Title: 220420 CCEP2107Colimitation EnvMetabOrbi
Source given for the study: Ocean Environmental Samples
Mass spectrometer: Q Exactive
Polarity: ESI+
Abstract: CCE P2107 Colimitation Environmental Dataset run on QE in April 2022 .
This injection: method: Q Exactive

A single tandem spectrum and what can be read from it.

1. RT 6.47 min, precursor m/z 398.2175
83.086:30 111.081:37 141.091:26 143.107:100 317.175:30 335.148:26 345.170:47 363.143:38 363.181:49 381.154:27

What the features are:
1 (398.2175): C20H32NO7+; most likely C20H28O7 as [M+NH4]+. No structure assigned.
Peak formulas, by exact mass: 363.181 C20H27O6+ (loss of H2O + NH3); 345.170 C20H25O5+ (loss of 2 H2O + NH3); 317.175 C19H25O4+ (loss of CH7NO3); 143.107 C8H15O2+; 141.091 C8H13O2+; 111.081 C7H11O+; 83.086 C6H11+
